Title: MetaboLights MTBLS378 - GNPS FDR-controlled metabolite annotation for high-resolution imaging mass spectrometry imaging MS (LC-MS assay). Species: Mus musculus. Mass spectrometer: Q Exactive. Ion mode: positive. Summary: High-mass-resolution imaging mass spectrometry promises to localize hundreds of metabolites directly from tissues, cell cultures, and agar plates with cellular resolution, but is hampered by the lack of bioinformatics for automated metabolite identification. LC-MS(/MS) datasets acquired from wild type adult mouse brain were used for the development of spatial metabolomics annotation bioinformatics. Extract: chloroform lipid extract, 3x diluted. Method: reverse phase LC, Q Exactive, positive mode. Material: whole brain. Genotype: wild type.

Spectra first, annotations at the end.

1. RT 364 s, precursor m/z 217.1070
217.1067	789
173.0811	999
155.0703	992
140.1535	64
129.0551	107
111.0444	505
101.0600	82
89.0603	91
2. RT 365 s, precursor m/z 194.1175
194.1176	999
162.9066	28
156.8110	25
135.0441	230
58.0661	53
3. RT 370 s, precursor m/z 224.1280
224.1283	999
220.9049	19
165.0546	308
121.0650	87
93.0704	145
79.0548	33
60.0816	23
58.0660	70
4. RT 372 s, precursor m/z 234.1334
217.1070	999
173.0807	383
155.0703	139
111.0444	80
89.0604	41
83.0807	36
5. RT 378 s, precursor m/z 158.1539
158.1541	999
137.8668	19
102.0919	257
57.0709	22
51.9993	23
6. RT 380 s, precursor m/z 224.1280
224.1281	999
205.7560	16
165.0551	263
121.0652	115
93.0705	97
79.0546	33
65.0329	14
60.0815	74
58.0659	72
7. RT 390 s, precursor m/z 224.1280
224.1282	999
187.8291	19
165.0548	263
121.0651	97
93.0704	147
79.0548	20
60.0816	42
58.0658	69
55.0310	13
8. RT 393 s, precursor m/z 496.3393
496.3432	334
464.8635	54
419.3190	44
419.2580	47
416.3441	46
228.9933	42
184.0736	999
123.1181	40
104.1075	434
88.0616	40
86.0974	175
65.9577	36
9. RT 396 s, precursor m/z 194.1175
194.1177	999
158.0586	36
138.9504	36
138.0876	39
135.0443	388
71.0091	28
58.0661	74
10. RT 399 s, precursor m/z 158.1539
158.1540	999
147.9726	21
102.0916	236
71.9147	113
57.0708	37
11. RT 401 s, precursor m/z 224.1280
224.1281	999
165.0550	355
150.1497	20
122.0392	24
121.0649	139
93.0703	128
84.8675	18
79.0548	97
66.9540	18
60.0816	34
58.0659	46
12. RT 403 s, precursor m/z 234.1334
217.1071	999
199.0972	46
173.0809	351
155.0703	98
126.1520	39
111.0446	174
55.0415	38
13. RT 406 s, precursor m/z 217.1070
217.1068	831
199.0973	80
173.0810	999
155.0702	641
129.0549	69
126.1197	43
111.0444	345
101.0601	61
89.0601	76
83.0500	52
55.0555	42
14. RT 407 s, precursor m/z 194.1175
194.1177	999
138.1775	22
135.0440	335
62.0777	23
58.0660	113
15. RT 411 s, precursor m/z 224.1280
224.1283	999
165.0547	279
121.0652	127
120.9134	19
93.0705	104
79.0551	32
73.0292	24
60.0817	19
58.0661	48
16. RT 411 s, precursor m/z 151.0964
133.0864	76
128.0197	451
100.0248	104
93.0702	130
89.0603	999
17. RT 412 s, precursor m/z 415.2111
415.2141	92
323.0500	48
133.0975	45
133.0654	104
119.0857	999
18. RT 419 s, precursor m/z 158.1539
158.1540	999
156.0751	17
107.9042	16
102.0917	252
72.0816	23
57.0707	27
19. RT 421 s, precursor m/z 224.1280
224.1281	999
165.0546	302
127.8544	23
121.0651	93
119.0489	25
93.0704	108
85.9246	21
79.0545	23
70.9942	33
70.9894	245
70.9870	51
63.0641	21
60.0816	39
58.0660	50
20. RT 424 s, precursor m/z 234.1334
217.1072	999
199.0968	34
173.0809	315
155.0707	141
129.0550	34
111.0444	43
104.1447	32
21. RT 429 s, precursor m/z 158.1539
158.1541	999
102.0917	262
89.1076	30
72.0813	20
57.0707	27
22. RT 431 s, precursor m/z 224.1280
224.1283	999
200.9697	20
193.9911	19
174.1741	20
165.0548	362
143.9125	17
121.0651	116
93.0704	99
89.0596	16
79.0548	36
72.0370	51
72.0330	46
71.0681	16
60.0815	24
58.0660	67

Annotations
1 (217.1070): The ion is C10H17O5+.
Peak formulas, by exact mass: m/z 89.0603 C4H9O2+ loss of C6H8O3 | m/z 101.0600 C5H9O2+ loss of C5H8O3 | m/z 111.0444 C6H7O2+ loss of C4H10O3 | m/z 129.0551 C6H9O3+ loss of C4H8O2 | m/z 155.0703 C8H11O3+ loss of C2H6O2 | m/z 173.0811 C8H13O4+ loss of C2H4O | m/z 217.1067 C10H17O5+ precursor
2 (194.1175): C11H16NO2+; most likely C11H15NO2 as [M+H]+. No structure assigned.
Peak formulas, by exact mass: m/z 58.0661 C3H8N+ loss of C8H8O2 | m/z 135.0441 C8H7O2+ loss of C3H9N | m/z 194.1176 C11H16NO2+ precursor
Chance of each structure for C11H15NO2 [M+H]+: 1,3-Benzodioxolylbutanamine, CCC(N)Cc1ccc2c(c1)OCO2 0.13 | CNC(C)Cc1cccc(C(=O)O)c1 (in silico) 0.07 | 3-[[ethyl(methyl)amino]methyl]benzoic acid, CCN(C)Cc1cccc(C(=O)O)c1 0.03 | other 0.77
3 (224.1280): The ion is C12H18NO3+.
Peak formulas, by exact mass: m/z 58.0660 C3H8N+ loss of C9H10O3 | m/z 60.0816 C3H10N+ loss of C9H8O3 | m/z 79.0548 C6H7+ loss of C6H11NO3 | m/z 93.0704 C7H9+ loss of C5H9NO3 | m/z 121.0650 C8H9O+ loss of C4H9NO2 | m/z 165.0546 C9H9O3+ loss of C3H9N | m/z 224.1283 C12H18NO3+ precursor
4 (234.1334): The ion is C10H20NO5+.
Peak formulas, by exact mass: m/z 89.0604 C4H9O2+ loss of C6H11NO3 | m/z 111.0444 C6H7O2+ loss of C4H13NO3 | m/z 155.0703 C8H11O3+ loss of C2H9NO2 | m/z 173.0807 C8H13O4+ loss of C2H7NO | m/z 217.1070 C10H17O5+ loss of NH3
5 (158.1539): C9H20NO+; most likely C9H19NO as [M+H]+. No structure assigned. (p = 0.91).
Peak formulas, by exact mass: m/z 57.0709 C4H9+ loss of C5H11NO | m/z 102.0919 C5H12NO+ loss of C4H8 | m/z 158.1541 C9H20NO+ precursor
Chance of each structure for C9H19NO [M+H]+: N,N-dibutylformamide, CCCCN(C=O)CCCC 0.30 | N-tert-butyl-2,2-dimethylpropanamide, CC(C)(C)NC(=O)C(C)(C)C 0.08 | N-butyl-N-(2-methylpropyl)formamide, CCCCN(C=O)CC(C)C 0.05 | other 0.57
6 (224.1280): The ion is C12H18NO3+. (p = 1.00).
Peak formulas, by exact mass: m/z 58.0659 C3H8N+ loss of C9H10O3 | m/z 60.0815 C3H10N+ loss of C9H8O3 | m/z 79.0546 C6H7+ loss of C6H11NO3 | m/z 93.0705 C7H9+ loss of C5H9NO3 | m/z 121.0652 C8H9O+ loss of C4H9NO2 | m/z 165.0551 C9H9O3+ loss of C3H9N | m/z 224.1281 C12H18NO3+ precursor
7 (224.1280): The ion is C12H18NO3+. (p = 1.00).
Peak formulas, by exact mass: m/z 58.0658 C3H8N+ loss of C9H10O3 | m/z 60.0816 C3H10N+ loss of C9H8O3 | m/z 79.0548 C6H7+ loss of C6H11NO3 | m/z 93.0704 C7H9+ loss of C5H9NO3 | m/z 121.0651 C8H9O+ loss of C4H9NO2 | m/z 165.0548 C9H9O3+ loss of C3H9N | m/z 224.1282 C12H18NO3+ precursor
8 (496.3393): LPC 16:0, C24H50NO7P, [M+H]+; lysophosphatidylcholine by its class-specific fragments. The spectrum gives chain length, not branching or attachment site.
Peak formulas, by exact mass: m/z 86.0974 C5H12N+ | m/z 104.1075 C5H14NO+ | m/z 123.1181 C9H15+ | m/z 419.2580 C21H40O6P+ loss of C3H11NO | m/z 496.3432 C24H51NO7P+ precursor
9 (194.1175): C11H16NO2+; most likely C11H15NO2 as [M+H]+. No structure assigned.
Peak formulas, by exact mass: m/z 58.0661 C3H8N+ loss of C8H8O2 | m/z 135.0443 C8H7O2+ loss of C3H9N | m/z 194.1177 C11H16NO2+ precursor
Chance of each structure for C11H15NO2 [M+H]+: 1,3-Benzodioxolylbutanamine, CCC(N)Cc1ccc2c(c1)OCO2 0.09 | CNC(C)Cc1cccc(C(=O)O)c1 (in silico) 0.04 | other 0.87
10 (158.1539): C9H20NO+; most likely C9H19NO as [M+H]+. No structure assigned. (p = 0.90).
Peak formulas, by exact mass: m/z 57.0708 C4H9+ loss of C5H11NO | m/z 102.0916 C5H12NO+ loss of C4H8 | m/z 158.1540 C9H20NO+ precursor
Chance of each structure for C9H19NO [M+H]+: N,N-dibutylformamide, CCCCN(C=O)CCCC 0.30 | N-tert-butyl-2,2-dimethylpropanamide, CC(C)(C)NC(=O)C(C)(C)C 0.05 | other 0.65
11 (224.1280): The ion is C12H18NO3+. (p = 1.00).
Peak formulas, by exact mass: m/z 58.0659 C3H8N+ loss of C9H10O3 | m/z 60.0816 C3H10N+ loss of C9H8O3 | m/z 79.0548 C6H7+ loss of C6H11NO3 | m/z 93.0703 C7H9+ loss of C5H9NO3 | m/z 121.0649 C8H9O+ loss of C4H9NO2 | m/z 165.0550 C9H9O3+ loss of C3H9N | m/z 224.1281 C12H18NO3+ precursor
12 (234.1334): The ion is C10H20NO5+. (p = 1.00).
Peak formulas, by exact mass: m/z 111.0446 C6H7O2+ loss of C4H13NO3 | m/z 155.0703 C8H11O3+ loss of C2H9NO2 | m/z 173.0809 C8H13O4+ loss of C2H7NO | m/z 199.0972 C10H15O4+ loss of H2O + NH3 | m/z 217.1071 C10H17O5+ loss of NH3
13 (217.1070): The ion is C10H17O5+. (p = 0.99).
Peak formulas, by exact mass: m/z 83.0500 C5H7O+ loss of C5H10O4 | m/z 89.0601 C4H9O2+ loss of C6H8O3 | m/z 101.0601 C5H9O2+ loss of C5H8O3 | m/z 111.0444 C6H7O2+ loss of C4H10O3 | m/z 129.0549 C6H9O3+ loss of C4H8O2 | m/z 155.0702 C8H11O3+ loss of C2H6O2 | m/z 173.0810 C8H13O4+ loss of C2H4O | m/z 199.0973 C10H15O4+ loss of H2O | m/z 217.1068 C10H17O5+ precursor
14 (194.1175): C11H16NO2+; most likely C11H15NO2 as [M+H]+. No structure assigned. (p = 0.90).
Peak formulas, by exact mass: m/z 58.0660 C3H8N+ loss of C8H8O2 | m/z 135.0440 C8H7O2+ loss of C3H9N | m/z 194.1177 C11H16NO2+ precursor
Chance of each structure for C11H15NO2 [M+H]+: 1,3-Benzodioxolylbutanamine, CCC(N)Cc1ccc2c(c1)OCO2 0.26 | 3-[[ethyl(methyl)amino]methyl]benzoic acid, CCN(C)Cc1cccc(C(=O)O)c1 0.05 | other 0.69
15 (224.1280): The ion is C12H18NO3+. (p = 1.00).
Peak formulas, by exact mass: m/z 58.0661 C3H8N+ loss of C9H10O3 | m/z 60.0817 C3H10N+ loss of C9H8O3 | m/z 73.0292 C3H5O2+ loss of C9H13NO | m/z 79.0551 C6H7+ loss of C6H11NO3 | m/z 93.0705 C7H9+ loss of C5H9NO3 | m/z 121.0652 C8H9O+ loss of C4H9NO2 | m/z 165.0547 C9H9O3+ loss of C3H9N | m/z 224.1283 C12H18NO3+ precursor
16 (151.0964): C6H15O4+; most likely C6H14O4 as [M+H]+. No structure assigned. Likely class: Organooxygen compounds.
Peak formulas, by exact mass: m/z 89.0603 C4H9O2+ loss of C2H6O2 | m/z 133.0864 C6H13O3+ loss of H2O
Chance of each structure for C6H14O4 [M+H]+: Triethylene glycol, OCCOCCOCCO 0.49 | other 0.51
17 (415.2111): The ion is C24H31O6+.
Peak formulas, by exact mass: m/z 119.0857 C9H11+ | m/z 133.0654 C9H9O+ | m/z 415.2141 C24H31O6+ precursor
Chance of each structure for C24H30O6 [M+H]+: Dimethyldibenzylidene sorbitol, Cc1ccc(C2OC3COC(c4ccc(C)c(C)c4)OC3C(C(O)CO)O2)cc1C 0.40 | CCc1ccc(C2OC3COC(c4ccc(CC)cc4)OC3C(C(O)CO)O2)cc1 0.08 | other 0.52
18 (158.1539): C9H20NO+; most likely C9H19NO as [M+H]+. No structure assigned. (p = 0.91).
Peak formulas, by exact mass: m/z 57.0707 C4H9+ loss of C5H11NO | m/z 72.0816 C4H10N+ loss of C5H10O | m/z 102.0917 C5H12NO+ loss of C4H8 | m/z 158.1540 C9H20NO+ precursor
Chance of each structure for C9H19NO [M+H]+: N,N-dibutylformamide, CCCCN(C=O)CCCC 0.30 | N-tert-butyl-2,2-dimethylpropanamide, CC(C)(C)NC(=O)C(C)(C)C 0.06 | N-butyl-N-(2-methylpropyl)formamide, CCCCN(C=O)CC(C)C 0.06 | other 0.58
19 (224.1280): The ion is C12H18NO3+. (p = 0.91).
Peak formulas, by exact mass: m/z 58.0660 C3H8N+ loss of C9H10O3 | m/z 60.0816 C3H10N+ loss of C9H8O3 | m/z 79.0545 C6H7+ loss of C6H11NO3 | m/z 93.0704 C7H9+ loss of C5H9NO3 | m/z 119.0489 C8H7O+ loss of C4H11NO2 | m/z 121.0651 C8H9O+ loss of C4H9NO2 | m/z 165.0546 C9H9O3+ loss of C3H9N | m/z 224.1281 C12H18NO3+ precursor
20 (234.1334): The ion is C10H20NO5+. (p = 1.00).
Peak formulas, by exact mass: m/z 111.0444 C6H7O2+ loss of C4H13NO3 | m/z 155.0707 C8H11O3+ loss of C2H9NO2 | m/z 173.0809 C8H13O4+ loss of C2H7NO | m/z 217.1072 C10H17O5+ loss of NH3
21 (158.1539): C9H20NO+; most likely C9H19NO as [M+H]+. No structure assigned.
Peak formulas, by exact mass: m/z 57.0707 C4H9+ loss of C5H11NO | m/z 72.0813 C4H10N+ loss of C5H10O | m/z 102.0917 C5H12NO+ loss of C4H8 | m/z 158.1541 C9H20NO+ precursor
Chance of each structure for C9H19NO [M+H]+: N-tert-butyl-2,2-dimethylpropanamide, CC(C)(C)NC(=O)C(C)(C)C 0.08 | N,N-dibutylformamide, CCCCN(C=O)CCCC 0.05 | other 0.87
22 (224.1280): The ion is C12H18NO3+.
Peak formulas, by exact mass: m/z 58.0660 C3H8N+ loss of C9H10O3 | m/z 60.0815 C3H10N+ loss of C9H8O3 | m/z 79.0548 C6H7+ loss of C6H11NO3 | m/z 93.0704 C7H9+ loss of C5H9NO3 | m/z 121.0651 C8H9O+ loss of C4H9NO2 | m/z 165.0548 C9H9O3+ loss of C3H9N | m/z 224.1283 C12H18NO3+ precursor
